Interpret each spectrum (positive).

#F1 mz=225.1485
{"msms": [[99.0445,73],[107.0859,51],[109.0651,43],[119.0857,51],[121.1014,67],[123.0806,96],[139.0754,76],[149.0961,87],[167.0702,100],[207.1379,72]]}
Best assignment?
The ion is C13H21O3+. RT 127 s.
Assigned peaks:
207.1379 C13H19O2+ loss of H2O
167.0702 C9H11O3+ loss of C4H10
149.0961 C10H13O+ loss of C3H8O2
139.0754 C8H11O2+ loss of C5H10O
121.1014 C9H13+ loss of C4H8O3
119.0857 C9H11+ loss of C4H10O3
109.0651 C7H9O+ loss of C6H12O2
107.0859 C8H11+ loss of C5H10O3
99.0445 C5H7O2+ loss of C8H14O

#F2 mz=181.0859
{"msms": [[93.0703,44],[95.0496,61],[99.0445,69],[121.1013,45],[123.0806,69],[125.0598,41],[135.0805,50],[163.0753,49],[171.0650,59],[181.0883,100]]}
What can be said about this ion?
The ion is C10H13O3+. RT 128 s.
Assigned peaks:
163.0753 C10H11O2+ loss of H2O
135.0805 C9H11O+ loss of CH2O2
125.0598 C7H9O2+ loss of C3H4O
99.0445 C5H7O2+ loss of C5H6O
95.0496 C6H7O+ loss of C4H6O2
93.0703 C7H9+ loss of C3H4O3

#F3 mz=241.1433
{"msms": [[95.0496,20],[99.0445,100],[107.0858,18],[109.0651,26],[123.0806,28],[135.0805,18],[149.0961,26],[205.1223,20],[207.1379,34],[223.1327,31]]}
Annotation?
The ion is C13H21O4+. RT 128 s.
Assigned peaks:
223.1327 C13H19O3+ loss of H2O
205.1223 C13H17O2+ loss of 2 H2O
149.0961 C10H13O+ loss of C3H8O3
135.0805 C9H11O+ loss of C4H10O3
109.0651 C7H9O+ loss of C6H12O3
107.0858 C8H11+ loss of C5H10O4
99.0445 C5H7O2+ loss of C8H14O2
95.0496 C6H7O+ loss of C7H14O3

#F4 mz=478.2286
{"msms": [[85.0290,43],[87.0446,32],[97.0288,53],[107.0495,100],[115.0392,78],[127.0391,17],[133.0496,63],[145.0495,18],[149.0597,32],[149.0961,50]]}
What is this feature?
[M+NH4]+ of C21H32O11; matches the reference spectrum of CC(CCc1ccc(O)cc1)OC1OC(COC2OCC(O)(CO)C2O)C(O)C(O)C1O. The spectrum does not separate it from 4-(4-Hydroxyphenyl)-2-butanyl 6-O-[(4xi)-alpha-L-threo-pentofuranosyl]-beta-D-glucopyranoside (CC(CCc1ccc(O)cc1)OC1OC(COC2OC(CO)C(O)C2O)C(O)C(O)C1O). Class: Lipids and lipid-like molecules / Fatty Acyls. RT 130 s.
Assigned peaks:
149.0961 C10H13O+
149.0597 C9H9O2+
145.0495 C6H9O4+
133.0496 C5H9O4+
127.0391 C6H7O3+
115.0392 C5H7O3+
107.0495 C7H7O+
97.0288 C5H5O2+
87.0446 C4H7O2+
85.0290 C4H5O2+

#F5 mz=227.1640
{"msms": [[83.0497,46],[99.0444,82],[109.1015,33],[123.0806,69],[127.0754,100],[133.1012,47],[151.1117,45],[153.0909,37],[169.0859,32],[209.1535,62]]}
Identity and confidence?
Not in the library, but it fragments like 7-methylidene-10-oxo-4-propan-2-ylundec-5-enoic acid (C=C(C=CC(CCC(=O)O)C(C)C)CCC(C)=O) offset by -26.0157 = -C2H2. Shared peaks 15, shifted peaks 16. So [M+H]+ of C13H22O3. The formula is firmer than the structure. RT 134 s.
Assigned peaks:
209.1535 C13H21O2+ loss of H2O
153.0909 C9H13O2+ loss of C4H10O
151.1117 C10H15O+ loss of C3H8O2
133.1012 C10H13+ loss of C3H10O3
127.0754 C7H11O2+ loss of C6H12O
109.1015 C8H13+ loss of C5H10O3
99.0444 C5H7O2+ loss of C8H16O
83.0497 C5H7O+ loss of C8H16O2

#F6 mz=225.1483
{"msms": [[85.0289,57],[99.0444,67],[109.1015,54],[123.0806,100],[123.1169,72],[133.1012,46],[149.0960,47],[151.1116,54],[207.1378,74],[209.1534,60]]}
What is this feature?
The ion is C13H21O3+. RT 135 s.
Assigned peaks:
207.1378 C13H19O2+ loss of H2O
151.1116 C10H15O+ loss of C3H6O2
149.0960 C10H13O+ loss of C3H8O2
133.1012 C10H13+ loss of C3H8O3
123.1169 C9H15+ loss of C4H6O3
109.1015 C8H13+ loss of C5H8O3
99.0444 C5H7O2+ loss of C8H14O
85.0289 C4H5O2+ loss of C9H16O

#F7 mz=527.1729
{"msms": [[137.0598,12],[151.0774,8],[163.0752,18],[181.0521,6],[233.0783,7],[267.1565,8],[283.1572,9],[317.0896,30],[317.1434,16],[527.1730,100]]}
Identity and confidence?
Unknown. RT 135 s.

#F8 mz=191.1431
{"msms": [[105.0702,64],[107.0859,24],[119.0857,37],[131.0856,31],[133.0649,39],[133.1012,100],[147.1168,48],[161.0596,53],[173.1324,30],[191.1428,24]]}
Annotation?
The ion is C13H19O+. RT 135 s.
Assigned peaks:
191.1428 precursor
173.1324 C13H17+ loss of H2O
147.1168 C11H15+ loss of C2H4O
133.1012 C10H13+ loss of C3H6O
133.0649 C9H9O+ loss of C4H10
131.0856 C10H11+ loss of C3H8O
119.0857 C9H11+ loss of C4H8O
107.0859 C8H11+ loss of C5H8O
105.0702 C8H9+ loss of C5H10O
Structure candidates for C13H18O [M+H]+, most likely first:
0.12 4-[(E)-but-2-enylidene]-3,5,5-trimethylcyclohex-2-en-1-one, CC=CC=C1C(C)=CC(=O)CC1(C)C
0.08 4-(6,6-dimethyl-2-bicyclo[3.1.1]hept-2-enyl)but-3-en-2-one, CC(=O)C=CC1=CCC2CC1C2(C)C
0.80 not listed

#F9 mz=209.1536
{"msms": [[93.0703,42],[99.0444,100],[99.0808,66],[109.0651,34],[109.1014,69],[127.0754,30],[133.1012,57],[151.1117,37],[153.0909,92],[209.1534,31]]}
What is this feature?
The ion is C13H21O2+. RT 132 s.
Assigned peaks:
209.1534 precursor
153.0909 C9H13O2+ loss of C4H8
151.1117 C10H15O+ loss of C3H6O
133.1012 C10H13+ loss of C3H8O2
127.0754 C7H11O2+ loss of C6H10
109.1014 C8H13+ loss of C5H8O2
109.0651 C7H9O+ loss of C6H12O
99.0808 C6H11O+ loss of C7H10O
99.0444 C5H7O2+ loss of C8H14
93.0703 C7H9+ loss of C6H12O2

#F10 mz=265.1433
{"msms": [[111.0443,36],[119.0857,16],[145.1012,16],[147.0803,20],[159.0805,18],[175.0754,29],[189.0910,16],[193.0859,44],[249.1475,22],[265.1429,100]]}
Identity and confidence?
The ion is C15H21O4+. RT 132 s.
Assigned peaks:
265.1429 precursor
193.0859 C11H13O3+ loss of C4H8O
189.0910 C12H13O2+ loss of C3H8O2
175.0754 C11H11O2+ loss of C4H10O2
159.0805 C11H11O+ loss of C4H10O3
147.0803 C10H11O+ loss of C5H10O3
145.1012 C11H13+ loss of C4H8O4
119.0857 C9H11+ loss of C6H10O4
111.0443 C6H7O2+ loss of C9H14O2

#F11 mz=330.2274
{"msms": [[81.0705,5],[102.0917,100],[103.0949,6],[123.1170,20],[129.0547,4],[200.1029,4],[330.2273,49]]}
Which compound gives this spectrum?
Ion C17H32NO5+, likely [M+H]+ of C17H31NO5; structure open. Class: Fatty Acyls. RT 133 s.
Assigned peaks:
330.2273 precursor
129.0547 C6H9O3+
123.1170 C9H15+
102.0917 C5H12NO+
81.0705 C6H9+
Structure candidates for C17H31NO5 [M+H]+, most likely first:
0.20 CCOC(=O)CCC(=O)OC1CC(C)(C)N(CCO)C(C)(C)C1 (in silico)
0.03 CCOC(=O)CCC(=O)OC(C)N1C(C)(C)CC(O)CC1(C)C
0.77 not listed

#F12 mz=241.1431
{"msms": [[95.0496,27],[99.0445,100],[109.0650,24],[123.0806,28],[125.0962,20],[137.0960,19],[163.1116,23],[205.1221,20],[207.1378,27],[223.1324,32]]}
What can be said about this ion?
Ion C13H21O4+, likely [M+H]+ of C13H20O4; structure open. RT 134 s.
Assigned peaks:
223.1324 C13H19O3+ loss of H2O
205.1221 C13H17O2+ loss of 2 H2O
163.1116 C11H15O+ loss of C2H6O3
137.0960 C9H13O+ loss of C4H8O3
125.0962 C8H13O+ loss of C5H8O3
109.0650 C7H9O+ loss of C6H12O3
99.0445 C5H7O2+ loss of C8H14O2
95.0496 C6H7O+ loss of C7H14O3

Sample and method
Source given for the study: environmental samples
Acquired on: Q-Exactive
Preparation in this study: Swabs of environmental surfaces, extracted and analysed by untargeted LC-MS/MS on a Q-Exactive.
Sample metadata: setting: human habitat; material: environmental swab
Project: MS Human Habitat Group 2
Keywords: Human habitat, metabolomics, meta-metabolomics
